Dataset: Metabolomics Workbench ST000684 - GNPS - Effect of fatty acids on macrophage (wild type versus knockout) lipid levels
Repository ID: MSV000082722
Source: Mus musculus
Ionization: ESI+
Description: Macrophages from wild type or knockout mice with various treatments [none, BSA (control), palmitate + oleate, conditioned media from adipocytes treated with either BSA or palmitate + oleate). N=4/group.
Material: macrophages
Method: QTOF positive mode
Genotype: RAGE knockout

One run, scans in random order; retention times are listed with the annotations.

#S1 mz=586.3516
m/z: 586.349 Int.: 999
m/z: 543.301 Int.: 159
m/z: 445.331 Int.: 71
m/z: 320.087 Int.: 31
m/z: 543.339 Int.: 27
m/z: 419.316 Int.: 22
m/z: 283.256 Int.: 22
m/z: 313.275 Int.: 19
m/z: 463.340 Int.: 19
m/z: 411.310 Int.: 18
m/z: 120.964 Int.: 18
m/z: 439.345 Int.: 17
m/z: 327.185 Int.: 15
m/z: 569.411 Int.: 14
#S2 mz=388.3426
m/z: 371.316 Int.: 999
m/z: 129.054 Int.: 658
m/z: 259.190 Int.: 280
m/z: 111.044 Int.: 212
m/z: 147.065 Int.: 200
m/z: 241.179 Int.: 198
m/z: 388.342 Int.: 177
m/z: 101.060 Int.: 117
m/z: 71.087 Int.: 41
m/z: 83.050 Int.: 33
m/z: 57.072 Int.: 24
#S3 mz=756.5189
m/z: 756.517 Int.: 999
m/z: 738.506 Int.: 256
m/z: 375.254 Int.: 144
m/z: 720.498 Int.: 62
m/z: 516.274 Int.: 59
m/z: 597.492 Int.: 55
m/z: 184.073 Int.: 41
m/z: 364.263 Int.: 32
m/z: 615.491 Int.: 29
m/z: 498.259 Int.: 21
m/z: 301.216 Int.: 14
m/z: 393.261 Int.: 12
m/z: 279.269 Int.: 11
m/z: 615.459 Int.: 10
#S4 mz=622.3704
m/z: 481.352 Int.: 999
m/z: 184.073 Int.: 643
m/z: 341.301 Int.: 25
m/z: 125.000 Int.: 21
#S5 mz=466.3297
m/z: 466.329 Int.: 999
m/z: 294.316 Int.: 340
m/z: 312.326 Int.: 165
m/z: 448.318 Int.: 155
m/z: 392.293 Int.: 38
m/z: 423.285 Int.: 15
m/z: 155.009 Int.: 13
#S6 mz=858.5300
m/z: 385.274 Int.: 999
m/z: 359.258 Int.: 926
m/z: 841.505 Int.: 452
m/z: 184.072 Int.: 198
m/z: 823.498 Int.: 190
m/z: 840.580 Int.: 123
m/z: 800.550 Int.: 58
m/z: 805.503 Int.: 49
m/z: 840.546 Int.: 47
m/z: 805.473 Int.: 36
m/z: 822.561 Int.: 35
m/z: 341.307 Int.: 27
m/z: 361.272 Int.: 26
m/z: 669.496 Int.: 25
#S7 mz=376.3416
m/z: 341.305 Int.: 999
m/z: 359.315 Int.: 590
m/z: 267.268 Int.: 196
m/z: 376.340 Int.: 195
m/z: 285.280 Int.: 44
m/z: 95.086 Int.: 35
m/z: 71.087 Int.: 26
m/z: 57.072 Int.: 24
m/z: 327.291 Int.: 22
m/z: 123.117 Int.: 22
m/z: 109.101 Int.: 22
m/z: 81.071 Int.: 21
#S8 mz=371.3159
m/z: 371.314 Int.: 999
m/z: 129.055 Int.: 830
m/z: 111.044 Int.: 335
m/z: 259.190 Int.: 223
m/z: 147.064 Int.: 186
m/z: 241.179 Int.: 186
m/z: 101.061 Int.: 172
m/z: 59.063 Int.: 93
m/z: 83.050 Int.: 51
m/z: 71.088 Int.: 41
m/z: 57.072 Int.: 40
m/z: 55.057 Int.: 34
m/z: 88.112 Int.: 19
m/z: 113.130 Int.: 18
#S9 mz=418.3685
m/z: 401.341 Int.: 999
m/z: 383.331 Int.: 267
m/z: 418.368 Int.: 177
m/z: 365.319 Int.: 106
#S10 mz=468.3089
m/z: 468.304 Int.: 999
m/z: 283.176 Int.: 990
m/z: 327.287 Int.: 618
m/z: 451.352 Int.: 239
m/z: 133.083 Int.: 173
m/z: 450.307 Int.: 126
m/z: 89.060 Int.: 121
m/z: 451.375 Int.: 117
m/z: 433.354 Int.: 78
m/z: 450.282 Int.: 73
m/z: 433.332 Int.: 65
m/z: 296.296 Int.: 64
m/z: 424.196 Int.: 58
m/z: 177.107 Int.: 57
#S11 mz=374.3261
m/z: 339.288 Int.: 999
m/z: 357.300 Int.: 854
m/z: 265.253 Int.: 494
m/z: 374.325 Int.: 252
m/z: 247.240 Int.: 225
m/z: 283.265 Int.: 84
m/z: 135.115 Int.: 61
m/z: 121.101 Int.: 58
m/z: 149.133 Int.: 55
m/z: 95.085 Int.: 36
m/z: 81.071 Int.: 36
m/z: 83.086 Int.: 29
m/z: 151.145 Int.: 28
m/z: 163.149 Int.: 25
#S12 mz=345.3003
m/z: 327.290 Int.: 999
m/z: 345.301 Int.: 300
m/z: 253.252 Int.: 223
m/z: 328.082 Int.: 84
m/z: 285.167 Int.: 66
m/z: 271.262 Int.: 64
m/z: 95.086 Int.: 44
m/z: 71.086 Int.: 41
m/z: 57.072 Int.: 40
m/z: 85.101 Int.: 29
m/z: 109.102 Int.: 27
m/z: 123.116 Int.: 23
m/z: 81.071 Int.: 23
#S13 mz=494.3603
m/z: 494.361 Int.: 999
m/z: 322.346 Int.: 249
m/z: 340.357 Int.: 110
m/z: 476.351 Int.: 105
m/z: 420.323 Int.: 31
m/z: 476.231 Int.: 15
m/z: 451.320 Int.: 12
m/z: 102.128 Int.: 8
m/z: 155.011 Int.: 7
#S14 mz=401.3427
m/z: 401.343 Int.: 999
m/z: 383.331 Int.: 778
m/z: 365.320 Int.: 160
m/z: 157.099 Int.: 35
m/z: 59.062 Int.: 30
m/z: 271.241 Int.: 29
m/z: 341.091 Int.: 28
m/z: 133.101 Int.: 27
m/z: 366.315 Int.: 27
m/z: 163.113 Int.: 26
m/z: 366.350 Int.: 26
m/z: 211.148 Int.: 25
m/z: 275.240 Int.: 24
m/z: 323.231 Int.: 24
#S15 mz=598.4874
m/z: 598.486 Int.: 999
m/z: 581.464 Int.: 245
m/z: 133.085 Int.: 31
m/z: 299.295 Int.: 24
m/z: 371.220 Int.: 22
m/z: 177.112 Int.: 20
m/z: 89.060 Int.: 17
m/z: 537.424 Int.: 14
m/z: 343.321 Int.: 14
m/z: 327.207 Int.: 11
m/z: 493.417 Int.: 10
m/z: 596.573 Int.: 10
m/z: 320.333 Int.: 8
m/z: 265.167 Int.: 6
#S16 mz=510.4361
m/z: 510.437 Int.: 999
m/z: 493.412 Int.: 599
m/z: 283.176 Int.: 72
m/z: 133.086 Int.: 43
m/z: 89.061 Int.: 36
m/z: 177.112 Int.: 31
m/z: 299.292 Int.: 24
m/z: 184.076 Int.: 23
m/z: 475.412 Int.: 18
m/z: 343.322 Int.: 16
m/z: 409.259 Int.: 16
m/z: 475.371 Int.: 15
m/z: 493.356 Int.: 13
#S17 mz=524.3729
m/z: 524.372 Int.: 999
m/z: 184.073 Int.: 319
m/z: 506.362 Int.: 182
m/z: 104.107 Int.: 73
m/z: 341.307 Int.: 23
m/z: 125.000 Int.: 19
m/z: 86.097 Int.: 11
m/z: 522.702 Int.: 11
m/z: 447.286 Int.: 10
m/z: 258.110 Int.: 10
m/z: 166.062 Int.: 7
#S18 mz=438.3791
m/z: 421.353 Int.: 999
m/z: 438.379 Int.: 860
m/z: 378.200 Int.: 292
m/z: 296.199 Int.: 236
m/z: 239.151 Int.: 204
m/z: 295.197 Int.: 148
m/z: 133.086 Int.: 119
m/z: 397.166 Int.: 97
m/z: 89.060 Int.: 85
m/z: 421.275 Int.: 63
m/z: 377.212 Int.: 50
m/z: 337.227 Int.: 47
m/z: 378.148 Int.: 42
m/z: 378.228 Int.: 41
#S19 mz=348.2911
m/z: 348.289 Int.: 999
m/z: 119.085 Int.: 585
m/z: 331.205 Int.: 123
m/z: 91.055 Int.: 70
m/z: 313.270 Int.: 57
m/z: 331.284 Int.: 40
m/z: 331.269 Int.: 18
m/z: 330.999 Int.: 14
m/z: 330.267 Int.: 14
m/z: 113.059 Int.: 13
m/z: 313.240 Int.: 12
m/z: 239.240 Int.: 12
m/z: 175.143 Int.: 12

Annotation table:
S1 (586.3516): Level 3: PE 25:4 | C30H52NO8P | [M+H]+. tR 2.29 min.
Peaks: 313.275: C19H37O3+ | 411.310: C24H43O5+ loss of C6H10NO3P | 419.316: C26H43O4+ loss of C4H10NO4P | 439.345: C29H45NO2+• | 445.331: C28H45O4+ loss of C2H8NO4P | 463.340: C28H47O5+ loss of C2H6NO3P | 586.349: C30H53NO8P+ precursor
S2 (388.3426): The ion is C22H46NO4+. tR 3.35 min.
Peaks: 101.060: C5H9O2+ | 111.044: C6H7O2+ | 129.054: C6H9O3+ | 147.065: C6H11O4+ | 259.190: C14H27O4+ loss of C8H19N | 371.316: C22H43O4+ loss of NH3 | 388.342: C22H46NO4+ precursor
S3 (756.5189): The ion is C41H75NO9P+. tR 4.22 min.
Peaks: 184.073: C5H15NO4P+ | 279.269: C19H35O+ | 301.216: C20H29O2+ | 375.254: C23H35O4+ | 393.261: C23H37O5+ | 498.259: C25H41NO7P+ | 516.274: C25H43NO8P+ | 615.491: C39H68O3P+ loss of C2H7NO6 | 720.498: C41H71NO7P+ loss of 2 H2O | 738.506: C41H73NO8P+ loss of H2O | 756.517: C41H75NO9P+ precursor
S4 (622.3704): The ion is C30H57NO10P+. Likely class: Glycerophospholipids. tR 2.77 min.
Peaks: 184.073: C5H15NO4P+ | 481.352: C28H49O6+ loss of C2H8NO4P
S5 (466.3297): Ion C23H49NO6P+, likely [M+H]+ of C23H48NO6P; structure open. Likely class: Glycerophospholipids. tR 2.85 min.
Peaks: 294.316: C20H40N+ loss of C3H9O6P | 312.326: C20H42NO+ loss of C3H7O5P | 392.293: C20H43NO4P+ loss of C3H6O2 | 423.285: C21H44O6P+ loss of C2H5N | 448.318: C23H47NO5P+ loss of H2O | 466.329: C23H49NO6P+ precursor
S6 (858.5300): Ion formula probably C48H77NO10P+. tR 4.34 min.
Peaks: 184.072: C9H12O4+• | 359.258: C23H35O3+ | 385.274: C25H37O3+ | 805.503: C45H74O10P+ loss of C3H3N | 841.505: C48H74O10P+ loss of NH3
S7 (376.3416): Ion C21H46NO4+, likely [M+NH4]+ of C21H42O4; structure open. tR 3.65 min.
Peaks: 267.268: C18H35O+ loss of C3H11NO3 | 285.280: C18H37O2+ loss of C3H9NO2 | 341.305: C21H41O3+ loss of H2O + NH3 | 359.315: C21H43O4+ loss of NH3 | 376.340: C21H46NO4+ precursor
S8 (371.3159): The ion is C22H43O4+. tR 3.39 min.
Peaks: 101.061: C5H9O2+ | 111.044: C6H7O2+ | 129.055: C6H9O3+ | 241.179: C14H25O3+ loss of C8H18O | 259.190: C14H27O4+ loss of C8H16 | 371.314: C22H43O4+ precursor
S9 (418.3685): The ion is C27H48NO2+. tR 4.16 min.
Peaks: 365.319: C27H41+ loss of 2 H2O + NH3 | 383.331: C27H43O+ loss of H2O + NH3 | 401.341: C27H45O2+ loss of NH3 | 418.368: C27H48NO2+ precursor
S10 (468.3089): Fragments are those of a lysophosphatidylethanolamine. Mass fits LPE 17:0, C22H46NO7P, as [M+H]+. tR 2.12 min.
Peaks: 89.060: C4H9O2+ | 296.296: C19H38NO+ loss of C3H9O6P | 468.304: C22H47NO7P+ precursor
S11 (374.3261): [M+NH4]+ of MG 18:1, C21H40O4. tR 2.75 min.
Peaks: 121.101: C9H13+ | 149.133: C11H17+ | 265.253: C18H33O+ loss of C3H11NO3 | 283.265: C18H35O2+ loss of C3H9NO2 | 339.288: C21H39O3+ loss of H2O + NH3 | 357.300: C21H41O4+ loss of NH3 | 374.325: C21H44NO4+ precursor
S12 (345.3003): The ion is C20H41O4+. Likely class: Glycerolipids. tR 3.09 min.
Peaks: 71.086: C5H11+ | 95.086: C7H11+ | 253.252: C17H33O+ loss of C3H8O3 | 271.262: C17H35O2+ loss of C3H6O2 | 327.290: C20H39O3+ loss of H2O | 345.301: C20H41O4+ precursor
S13 (494.3603): [M+H]+ of LPE O-20:1, C25H52NO6P. tR 3.77 min.
Peaks: 322.346: C22H44N+ loss of C3H9O6P | 340.357: C22H46NO+ loss of C3H7O5P | 420.323: C22H47NO4P+ loss of C3H6O2 | 451.320: C23H48O6P+ loss of C2H5N | 476.351: C25H51NO5P+ loss of H2O | 494.361: C25H53NO6P+ precursor
S14 (401.3427): The ion is C27H45O2+. Likely class: Steroids and steroid derivatives. tR 3.13 min.
Peaks: 365.320: C27H41+ loss of 2 H2O | 383.331: C27H43O+ loss of H2O | 401.343: C27H45O2+ precursor
S15 (598.4874): Ion C31H68NO9+, likely [M+NH4]+ of C31H64O9; structure open. tR 2.85 min.
Peaks: 299.295: C19H39O2+ | 581.464: C31H65O9+ loss of NH3 | 598.486: C31H68NO9+ precursor
Candidates for C31H64O9 [M+NH4]+, with the chance of each: CCCCCCCCCCCCCCCOCCOCCOCCOCCOCCOCCOCCOCCO, p=49% | CC(C)CCCC(C)CCCC(C)CCOCCOCCOCCOCCOCCOCCOCCOCCO, p=5% | not listed, p=46%
S16 (510.4361): Ion C27H60NO7+, likely [M+NH4]+ of C27H56O7; structure open. Likely class: Organooxygen compounds. tR 3.06 min.
Peaks: 283.176: C12H27O7+ | 493.412: C27H57O7+ loss of NH3 | 510.437: C27H60NO7+ precursor
Candidates for C27H56O7 [M+NH4]+, with the chance of each: CCCCCCCCCCCCCCCOCCOCCOCCOCCOCCOCCO, p=51% | not listed, p=49%
S17 (524.3729): Fragments are those of a lysophosphatidylcholine. Mass fits LPC 18:0, C26H54NO7P, as [M+H]+. tR 2.28 min.
Peaks: 104.107: C5H14NO+ | 125.000: C2H6O4P+ | 184.073: C5H15NO4P+ | 341.307: C21H41O3+ loss of C5H14NO4P | 506.362: C26H53NO6P+ loss of H2O | 524.372: C26H55NO7P+ precursor
S18 (438.3791): Ion C23H52NO6+, likely [M+NH4]+ of C23H48O6; structure open. Likely class: Organooxygen compounds. tR 2.20 min.
Peaks: 421.353: C23H49O6+ loss of NH3 | 438.379: C23H52NO6+ precursor
Candidates for C23H48O6 [M+NH4]+, with the chance of each: 2-[2-[2-[2-(2-tridecoxyethoxy)ethoxy]ethoxy]ethoxy]ethanol, CCCCCCCCCCCCCOCCOCCOCCOCCOCCO, p=30% | not listed, p=70%
S19 (348.2911): The ion is C22H38NO2+. tR 1.98 min.
Peaks: 119.085: C9H11+ | 348.289: C22H38NO2+ precursor
